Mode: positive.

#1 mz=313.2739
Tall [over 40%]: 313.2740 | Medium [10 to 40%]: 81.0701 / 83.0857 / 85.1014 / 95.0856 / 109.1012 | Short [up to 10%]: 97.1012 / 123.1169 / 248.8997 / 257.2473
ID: Composition C19H37O3+; not identified further. Retention time: 5.3 min.
Peak assignments: 81.0701 C6H9+; 83.0857 C6H11+; 85.1014 C6H13+; 95.0856 C7H11+; 97.1012 C7H13+; 109.1012 C8H13+; 257.2473 C16H33O2+ (C3H4O lost); 313.2740 precursor

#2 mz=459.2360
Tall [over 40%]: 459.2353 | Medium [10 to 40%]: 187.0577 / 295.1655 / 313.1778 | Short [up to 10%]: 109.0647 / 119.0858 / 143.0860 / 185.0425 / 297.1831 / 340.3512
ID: Ion C24H36NaO7+, likely [M+Na]+ of C24H36O7; structure open. Retention time: 3.6 min.
Peak assignments: 109.0647 C7H9O+; 119.0858 C9H11+; 143.0860 C11H11+; 185.0425 C6H10NaO5+; 187.0577 C6H12NaO5+; 297.1831 C18H26NaO2+; 313.1778 C18H26NaO3+; 459.2353 precursor

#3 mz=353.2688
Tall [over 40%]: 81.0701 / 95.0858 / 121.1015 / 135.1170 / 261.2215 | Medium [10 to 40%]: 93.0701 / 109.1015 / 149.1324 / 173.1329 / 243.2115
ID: Composition C21H37O4+; not identified further. Likely class: Fatty Acyls. Retention time: 4.4 min.
Peak assignments: 81.0701 C6H9+; 93.0701 C7H9+; 95.0858 C7H11+; 109.1015 C8H13+; 135.1170 C10H15+; 149.1324 C11H17+; 173.1329 C13H17+; 243.2115 C18H27+; 261.2215 C18H29O+ (C3H8O3 lost)

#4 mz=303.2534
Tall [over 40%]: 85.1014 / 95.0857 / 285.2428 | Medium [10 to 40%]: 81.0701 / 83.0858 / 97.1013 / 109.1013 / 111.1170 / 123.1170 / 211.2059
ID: Level 3: C17H34O4 | [M+H]+ | MG 14:0 or isomer. The spectrum gives chain length, not branching or attachment site. Retention time: 4.7 min.
Peak assignments: 81.0701 C6H9+; 83.0858 C6H11+; 85.1014 C6H13+; 95.0857 C7H11+; 97.1013 C7H13+; 109.1013 C8H13+; 111.1170 C8H15+; 211.2059 C14H27O+ (C3H8O3 lost); 285.2428 C17H33O3+ (H2O lost)

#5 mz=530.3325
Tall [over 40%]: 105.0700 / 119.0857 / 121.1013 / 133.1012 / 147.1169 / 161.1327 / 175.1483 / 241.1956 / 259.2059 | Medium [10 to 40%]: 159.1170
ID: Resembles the [M+NH4]+ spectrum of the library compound (C=C1C(OC2OC(CO)C(O)C(O)C2O)CC2C(C)(C)C(O)CCC2(C)C1CCC(C)=CCO, m/z 502.3374); the precursor differs by +CO. 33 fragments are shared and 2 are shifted. Ion C27H48NO9+, neutral C27H44O9. The link is tentative. Retention time: 4.6 min.
Peak assignments: 105.0700 C8H9+; 119.0857 C9H11+; 133.1012 C10H13+; 147.1169 C11H15+; 159.1170 C12H15+; 161.1327 C12H17+; 175.1483 C13H19+; 241.1956 C18H25+

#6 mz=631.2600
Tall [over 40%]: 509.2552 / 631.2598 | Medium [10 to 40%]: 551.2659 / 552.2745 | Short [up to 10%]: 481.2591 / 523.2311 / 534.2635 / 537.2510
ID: No confident match or formula. Retention time: 5.1 min.

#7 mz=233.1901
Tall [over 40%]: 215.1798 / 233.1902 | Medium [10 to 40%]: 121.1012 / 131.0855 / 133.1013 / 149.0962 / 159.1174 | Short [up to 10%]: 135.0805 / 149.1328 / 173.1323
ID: Composition C16H25O+; not identified further. May be an in-source fragment. Retention time: 4.5 min.
Peak assignments: 131.0855 C10H11+; 133.1013 C10H13+; 135.0805 C9H11O+ (C7H14 lost); 149.0962 C10H13O+ (C6H12 lost); 149.1328 C11H17+ (C5H8O lost); 159.1174 C12H15+ (C4H10O lost); 173.1323 C13H17+ (C3H8O lost); 215.1798 C16H23+ (H2O lost); 233.1902 precursor

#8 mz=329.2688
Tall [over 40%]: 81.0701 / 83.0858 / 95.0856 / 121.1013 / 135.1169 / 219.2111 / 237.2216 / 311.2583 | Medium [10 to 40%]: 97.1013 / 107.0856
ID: Composition C19H37O4+; not identified further. Retention time: 4.9 min.
Peak assignments: 81.0701 C6H9+; 83.0858 C6H11+; 95.0856 C7H11+; 97.1013 C7H13+; 107.0856 C8H11+; 135.1169 C10H15+; 219.2111 C16H27+; 237.2216 C16H29O+ (C3H8O3 lost); 311.2583 C19H35O3+ (H2O lost)

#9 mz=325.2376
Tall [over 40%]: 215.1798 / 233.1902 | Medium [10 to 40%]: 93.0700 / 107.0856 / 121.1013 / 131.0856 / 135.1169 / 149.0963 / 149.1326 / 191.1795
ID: Composition C19H33O4+; not identified further. Retention time: 4.5 min.
Peak assignments: 93.0700 C7H9+; 107.0856 C8H11+; 131.0856 C10H11+; 135.1169 C10H15+; 149.0963 C10H13O+; 149.1326 C11H17+; 191.1795 C14H23+; 215.1798 C16H23+; 233.1902 C16H25O+ (C3H8O3 lost)

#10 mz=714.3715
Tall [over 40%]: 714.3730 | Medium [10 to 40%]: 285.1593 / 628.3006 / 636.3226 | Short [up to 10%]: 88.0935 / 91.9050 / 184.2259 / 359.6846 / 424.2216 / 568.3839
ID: Unknown. Retention time: 4.2 min.

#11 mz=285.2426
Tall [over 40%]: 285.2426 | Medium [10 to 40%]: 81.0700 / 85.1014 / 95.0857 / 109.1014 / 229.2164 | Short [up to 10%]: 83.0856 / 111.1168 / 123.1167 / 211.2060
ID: Composition C17H33O3+; not identified further. Retention time: 4.7 min.
Peak assignments: 81.0700 C6H9+; 83.0856 C6H11+; 85.1014 C6H13+; 95.0857 C7H11+; 109.1014 C8H13+; 111.1168 C8H15+; 211.2060 C14H27O+ (C3H6O2 lost); 229.2164 C14H29O2+ (C3H4O lost); 285.2426 precursor

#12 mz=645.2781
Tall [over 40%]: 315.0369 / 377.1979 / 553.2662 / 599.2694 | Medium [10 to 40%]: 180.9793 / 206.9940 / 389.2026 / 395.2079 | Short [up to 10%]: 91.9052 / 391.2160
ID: Unassigned. Retention time: 5.3 min.

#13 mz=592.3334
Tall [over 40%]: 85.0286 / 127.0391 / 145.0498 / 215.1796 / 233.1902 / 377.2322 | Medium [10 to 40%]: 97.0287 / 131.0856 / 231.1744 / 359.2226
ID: Composition C28H50NO12+; not identified further. Retention time: 4.3 min.
Peak assignments: 85.0286 C4H5O2+; 97.0287 C5H5O2+; 127.0391 C6H7O3+; 131.0856 C10H11+; 145.0498 C6H9O4+; 215.1796 C16H23+; 231.1744 C16H23O+; 233.1902 C16H25O+

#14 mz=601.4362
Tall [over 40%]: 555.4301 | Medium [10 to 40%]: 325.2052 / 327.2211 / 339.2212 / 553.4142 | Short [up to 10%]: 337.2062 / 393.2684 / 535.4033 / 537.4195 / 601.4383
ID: Unknown. Retention time: 5.8 min.

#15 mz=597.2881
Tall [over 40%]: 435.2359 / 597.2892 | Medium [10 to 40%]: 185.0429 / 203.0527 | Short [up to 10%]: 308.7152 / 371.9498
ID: Composition C28H46NaO12+; not identified further. Retention time: 4.3 min.
Peak assignments: 185.0429 C6H10NaO5+; 203.0527 C6H12NaO6+; 435.2359 C22H36NaO7+; 597.2892 precursor

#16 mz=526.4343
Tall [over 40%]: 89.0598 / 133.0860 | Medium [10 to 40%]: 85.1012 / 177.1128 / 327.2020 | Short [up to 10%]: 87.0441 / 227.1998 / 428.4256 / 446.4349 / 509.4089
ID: Ion C27H60NO8+, likely [M+NH4]+ of C27H56O8; structure open. Retention time: 5.9 min.
Peak assignments: 85.1012 C6H13+; 87.0441 C4H7O2+; 327.2020 C14H31O8+
Structure candidates for C27H56O8 [M+NH4]+, most likely first: CCCCCCCCCCCCCOCCOCCOCCOCCOCCOCCOCCO 0.19; CCCCCCCCCCCC(C)OCCOCCOCCOCCOCCOCCOCCO (in silico) 0.10; none of these 0.71

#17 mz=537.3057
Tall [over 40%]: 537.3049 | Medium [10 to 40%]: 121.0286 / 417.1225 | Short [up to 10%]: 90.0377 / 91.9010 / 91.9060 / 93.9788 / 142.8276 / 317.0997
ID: No annotation. Retention time: 4.8 min.

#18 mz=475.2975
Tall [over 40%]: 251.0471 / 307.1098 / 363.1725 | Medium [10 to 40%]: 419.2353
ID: Ion C28H44O4P+, likely [M+H]+ of C28H43O4P; structure open. Retention time: 5.9 min.
Peak assignments: 251.0471 C12H12O4P+; 307.1098 C16H20O4P+; 363.1725 C20H28O4P+; 419.2353 C24H36O4P+ (C4H8 lost)
Structure candidates for C28H43O4P [M+H]+, most likely first: bis(2,4-ditert-butylphenyl) hydrogen phosphate, CC(C)(C)c1ccc(OP(=O)(O)Oc2ccc(C(C)(C)C)cc2C(C)(C)C)c(C(C)(C)C)c1 0.36; none of these 0.64

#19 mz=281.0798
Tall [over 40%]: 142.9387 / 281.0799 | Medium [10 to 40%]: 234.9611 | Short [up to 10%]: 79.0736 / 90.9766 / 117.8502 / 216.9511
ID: Unassigned. Retention time: 3.7 min.

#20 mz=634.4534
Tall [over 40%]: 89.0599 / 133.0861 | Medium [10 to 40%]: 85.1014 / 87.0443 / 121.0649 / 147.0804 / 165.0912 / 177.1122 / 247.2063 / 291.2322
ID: [M+NH4]+ of Nonoxynol-9 (C33H60O10); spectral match. CCCCCCCCCc1ccc(OCCOCCOCCOCCOCCOCCOCCOCCOCCO)cc1 A positional isomer or stereoisomer could give the same spectrum. Retention time: 5.6 min.
Peak assignments: 85.1014 C6H13+ (*CCCCCC); 87.0443 C4H7O2+; 89.0599 C4H9O2+ (*CCOCCO); 121.0649 C8H9O+; 133.0861 C6H13O3+ (*CCOCCOCCO); 147.0804 C10H11O+; 165.0912 C10H13O2+; 177.1122 C8H17O4+ (*CCOCCOCCOCCO); 247.2063 C17H27O+ (*CCOc1ccc(CCCCCCCCC)cc1); 291.2322 C19H31O2+ (*CCOCCOc1ccc(CCCCCCCCC)cc1)

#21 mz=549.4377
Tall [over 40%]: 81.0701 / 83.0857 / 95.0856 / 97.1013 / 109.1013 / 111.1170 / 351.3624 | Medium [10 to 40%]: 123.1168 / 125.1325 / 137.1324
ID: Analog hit: a known compound | CC(O)CCCCCCCCCCCCCCCCCCCCCC(O)CCOC1OC(CO)C(O)C(O)C1O | [M+H]+ | delta -28.0313 | -C2H4. (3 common, 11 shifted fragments) So [M+H]+ of C30H60O8. The formula is firmer than the structure. Retention time: 5.3 min.
Peak assignments: 81.0701 C6H9+; 83.0857 C6H11+; 95.0856 C7H11+; 97.1013 C7H13+; 109.1013 C8H13+; 111.1170 C8H15+; 125.1325 C9H17+; 137.1324 C10H17+

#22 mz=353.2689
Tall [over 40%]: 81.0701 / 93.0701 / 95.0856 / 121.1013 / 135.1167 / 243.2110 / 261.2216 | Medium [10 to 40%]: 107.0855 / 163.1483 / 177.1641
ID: Composition C21H37O4+; not identified further. Retention time: 4.5 min.
Peak assignments: 81.0701 C6H9+; 93.0701 C7H9+; 95.0856 C7H11+; 107.0855 C8H11+; 135.1167 C10H15+; 163.1483 C12H19+; 177.1641 C13H21+; 243.2110 C18H27+; 261.2216 C18H29O+ (C3H8O3 lost)

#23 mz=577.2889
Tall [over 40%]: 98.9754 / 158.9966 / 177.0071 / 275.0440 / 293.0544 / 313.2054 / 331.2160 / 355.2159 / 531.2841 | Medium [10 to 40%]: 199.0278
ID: Unassigned. Retention time: 5.2 min.

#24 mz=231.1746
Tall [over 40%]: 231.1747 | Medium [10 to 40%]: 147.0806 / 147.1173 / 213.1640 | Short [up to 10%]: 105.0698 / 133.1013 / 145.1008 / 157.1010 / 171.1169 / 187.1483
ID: Composition C16H23O+; not identified further. Retention time: 4.3 min.
Peak assignments: 105.0698 C8H9+; 133.1013 C10H13+ (C6H10O lost); 145.1008 C11H13+ (C5H10O lost); 147.0806 C10H11O+ (C6H12 lost); 147.1173 C11H15+ (C5H8O lost); 157.1010 C12H13+ (C4H10O lost); 171.1169 C13H15+ (C3H8O lost); 187.1483 C14H19+ (C2H4O lost); 213.1640 C16H21+ (H2O lost); 231.1747 precursor

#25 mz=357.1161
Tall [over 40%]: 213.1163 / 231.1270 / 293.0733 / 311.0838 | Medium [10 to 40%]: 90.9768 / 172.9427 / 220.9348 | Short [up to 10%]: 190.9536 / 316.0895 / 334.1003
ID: No confident match or formula. Retention time: 3.7 min.

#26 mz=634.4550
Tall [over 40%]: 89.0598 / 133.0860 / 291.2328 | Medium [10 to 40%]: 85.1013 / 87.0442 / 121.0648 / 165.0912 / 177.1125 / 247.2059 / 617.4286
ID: Tentative: Nonoxynol-9 (C33H60O10, [M+NH4]+), CCCCCCCCCc1ccc(OCCOCCOCCOCCOCCOCCOCCOCCOCCO)cc1, or a close isomer. Retention time: 5.4 min.
Peak assignments: 85.1013 C6H13+; 87.0442 C4H7O2+; 89.0598 C4H9O2+; 121.0648 C8H9O+; 133.0860 C6H13O3+; 165.0912 C10H13O2+; 177.1125 C8H17O4+; 247.2059 C17H27O+; 291.2328 C19H31O2+; 617.4286 C33H61O10+ (NH3 lost)

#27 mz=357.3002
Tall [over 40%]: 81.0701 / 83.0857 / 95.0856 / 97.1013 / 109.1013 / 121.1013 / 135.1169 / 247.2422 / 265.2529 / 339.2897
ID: Lipid MG 18:1 (C21H40O4, [M+H]+), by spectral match. Double-bond position and branching are not determined. Retention time: 4.9 min.
Peak assignments: 81.0701 C6H9+; 83.0857 C6H11+; 95.0856 C7H11+; 97.1013 C7H13+; 109.1013 C8H13+; 135.1169 C10H15+; 247.2422 C18H31+; 265.2529 C18H33O+ (C3H8O3 lost); 339.2897 C21H39O3+ (H2O lost)

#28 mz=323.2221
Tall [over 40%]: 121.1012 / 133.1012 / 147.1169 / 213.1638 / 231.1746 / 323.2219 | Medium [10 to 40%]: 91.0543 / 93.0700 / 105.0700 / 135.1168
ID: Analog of Dihydrotestosterone (CC12CCC3C(CCC4CC(=O)CCC43C)C1CCC2O); mass difference +31.9898, +O2. 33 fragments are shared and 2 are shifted. Likely C19H30O4, observed as [M+H]+. The link is tentative. Retention time: 4.1 min.
Peak assignments: 91.0543 C7H7+; 93.0700 C7H9+; 105.0700 C8H9+; 133.1012 C10H13+; 135.1168 C10H15+; 147.1169 C11H15+; 213.1638 C16H21+; 323.2219 precursor

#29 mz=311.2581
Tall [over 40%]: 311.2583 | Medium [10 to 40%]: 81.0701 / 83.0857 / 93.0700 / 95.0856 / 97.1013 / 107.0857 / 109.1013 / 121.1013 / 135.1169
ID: Composition C19H35O3+; not identified further. Retention time: 4.8 min.
Peak assignments: 81.0701 C6H9+; 83.0857 C6H11+; 93.0700 C7H9+; 95.0856 C7H11+; 97.1013 C7H13+; 107.0857 C8H11+; 109.1013 C8H13+; 135.1169 C10H15+; 311.2583 precursor

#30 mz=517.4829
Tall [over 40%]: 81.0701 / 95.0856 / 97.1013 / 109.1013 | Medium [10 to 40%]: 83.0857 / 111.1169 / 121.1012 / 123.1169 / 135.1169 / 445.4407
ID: Ion C31H65O5+, likely [M+H]+ of C31H64O5; structure open. Retention time: 5.9 min.
Peak assignments: 81.0701 C6H9+; 83.0857 C6H11+; 95.0856 C7H11+; 97.1013 C7H13+; 109.1013 C8H13+; 111.1169 C8H15+; 135.1169 C10H15+; 445.4407 C31H57O+ (H8O4 lost)

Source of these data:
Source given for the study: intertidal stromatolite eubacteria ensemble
Instrument: Q Exactive
Preparation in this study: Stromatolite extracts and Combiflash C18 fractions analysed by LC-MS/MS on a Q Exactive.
Setting: intertidal pool
Data set: South African Stromatolites 03/18 Scoenmakerskop
